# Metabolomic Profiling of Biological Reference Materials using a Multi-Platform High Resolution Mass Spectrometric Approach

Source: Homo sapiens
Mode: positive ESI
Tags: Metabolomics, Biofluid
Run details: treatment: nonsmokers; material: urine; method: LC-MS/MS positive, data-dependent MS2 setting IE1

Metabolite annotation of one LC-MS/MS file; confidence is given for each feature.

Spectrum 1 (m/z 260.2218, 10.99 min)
69.070 [3]
97.101 [3]
189.164 [5] (C14H21+ (loss of H9NO3))
207.174 [5] (C14H23O+ (loss of 2 H2O + NH3))
219.100 [3]
224.201 [39] (C14H26NO+ (loss of 2 H2O))
242.211 [100] (C14H28NO2+ (loss of H2O))
260.222 [54] (C14H30NO3+ precursor)
ID: C14H30NO3+; most likely C14H29NO3 as [M+H]+. No structure assigned. Class: Fatty Acyls. (p = 0.97)

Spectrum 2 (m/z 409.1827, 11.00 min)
199.021 [6] (C6H8NaO6+)
233.116 [30]
233.151 [100] (C13H22NaO2+)
409.178 [13]
ID: C19H30NaO8+; most likely C19H30O8 as [M+Na]+. No structure assigned. (p = 0.94)

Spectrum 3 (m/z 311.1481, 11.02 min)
93.070 [19] (C7H9+)
107.085 [28] (C8H11+)
121.101 [12] (C9H13+)
135.117 [37] (C10H15+)
163.112 [31] (C11H15O+)
165.127 [11] (C11H17O+)
185.044 [15] (C8H9O5+)
205.122 [11] (C13H17O2+)
223.133 [16] (C13H19O3+ (loss of C3H4O3))
229.122 [14] (C15H17O2+ (loss of CH6O4))
231.138 [13] (C15H19O2+ (loss of CH4O4))
247.133 [43] (C15H19O3+ (loss of CH2O2 + H2O))
257.117 [12] (C16H17O3+ (loss of 3 H2O))
265.143 [46] (C15H21O4+ (loss of CH2O2))
275.127 [30] (C16H19O4+ (loss of 2 H2O))
283.154 [17] (C15H23O5+ (loss of CO))
293.138 [72] (C16H21O5+ (loss of H2O))
311.148 [100] (C16H23O6+ precursor)
ID: Ion formula C16H23O6+; adduct and structure open. (p = 1.00).
Structure candidates for C16H22O6 [M+H]+, most likely first: CC1=C(C(=O)O)OC2OC3(C)CCC4C(C)CCC1C24OO3: 0.18; CC1CCC2C(C3CO3)C(=O)OC3OC4(C)CCC1C32OO4: 0.09; something else: 0.73

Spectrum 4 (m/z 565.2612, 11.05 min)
293.147 [11]
294.150 [13]
295.152 [9] (C14H24NaO5+)
389.229 [100] (C21H34NaO5+)
565.262 [23] (C27H42NaO11+ precursor)
ID: C27H42NaO11+; most likely C27H42O11 as [M+Na]+. No structure assigned. Class: Steroids and steroid derivatives. (p = 0.95).
Structure candidates for C27H42O11 [M+Na]+, most likely first: Cortolone-3-glucuronide, CC12CC(OC3OC(C(=O)O)C(O)C(O)C3O)CCC1CCC1C2C(=O)CC2(C)C1CCC2(O)C(O)CO: 0.45; CC12CCC(O)CC1CCC1C2C(O)CC2(C)C1CCC2(O)C(=O)COC1OC(C(=O)O)C(O)C(O)C1O: 0.15; CC12CCC(OC3OC(C(=O)O)C(O)C(O)C3O)CC1CCC1C2C(O)CC2(C)C1CCC2(O)C(=O)CO: 0.12; CC(=O)C1CCC2C3CCC4CC(O)(OC5OC(C(=O)O)C(O)C(O)C5O)C(O)(O)CC4(C)C3CCC12C: 0.03; something else: 0.25

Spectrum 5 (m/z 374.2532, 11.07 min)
60.081 [7] (C3H10N+)
69.070 [2] (C5H9+)
71.049 [1] (C4H7O+)
81.070 [1] (C6H9+)
85.028 [6] (C4H5O2+)
97.065 [1] (C6H9O+)
107.086 [1] (C8H11+)
113.096 [1] (C7H13O+)
135.117 [12] (C10H15+)
144.102 [2] (C7H14NO2+)
145.049 [2] (C6H9O4+)
153.127 [8] (C10H17O+)
171.138 [8] (C10H19O2+)
177.128 [2] (C12H17O+)
195.138 [2] (C12H19O2+)
213.075 [3]
297.169 [12] (C16H25O5+ (loss of C3H11NO))
374.253 [100] (C19H36NO6+ precursor)
ID: Lipid: CAR 12:1;O2 (C19H35NO6, [M+H]+).

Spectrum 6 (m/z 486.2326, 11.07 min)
54.025 [4]
60.081 [3]
79.054 [5] (C6H7+)
85.028 [89] (C4H5O2+)
93.070 [4] (C7H9+)
113.023 [3]
121.101 [18] (C9H13+)
149.096 [6] (C10H13O+)
251.126 [20]
310.166 [4]
310.201 [100] (C17H28NO4+)
486.233 [82] (C23H36NO10+ precursor)
ID: Ion formula C23H36NO10+; adduct and structure open. (p = 0.98)

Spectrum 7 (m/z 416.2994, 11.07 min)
60.081 [11] (C3H10N+)
71.049 [5] (C4H7O+)
85.029 [10] (C4H5O2+)
89.060 [6]
95.086 [3] (C7H11+)
125.097 [4] (C8H13O+)
143.107 [11] (C8H15O2+)
144.103 [4] (C7H14NO2+)
149.132 [6] (C11H17+)
159.117 [4] (C12H15+)
180.082 [3]
219.175 [7] (C15H23O+)
222.113 [5] (C12H16NO3+)
237.186 [7]
240.102 [9]
240.125 [10]
297.170 [6]
416.304 [100] (C22H42NO6+ precursor)
ID: Lipid: CAR 15:1;O2 (C22H41NO6, [M+H]+).

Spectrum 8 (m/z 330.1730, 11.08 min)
60.081 [12] (C3H10N+)
85.028 [80] (C4H5O2+)
123.117 [11] (C9H15+)
133.065 [13] (C9H9O+)
135.080 [11] (C9H11O+)
151.112 [15] (C10H15O+)
157.101 [13] (C12H13+)
169.122 [11] (C10H17O2+)
171.117 [40] (C13H15+)
175.112 [20] (C12H15O+)
189.127 [45] (C13H17O+)
199.112 [28] (C14H15O+)
207.138 [21] (C13H19O2+)
217.122 [100] (C14H17O2+)
235.133 [59] (C14H19O3+ (loss of C2H9NOS))
253.143 [40] (C14H21O4+ (loss of C2H7NS))
313.146 [59] (C16H25O4S+ (loss of NH3))
330.175 [15] (C16H28NO4S+ precursor)
ID: Tentative composition C16H28NO4S+. (p = 0.78)
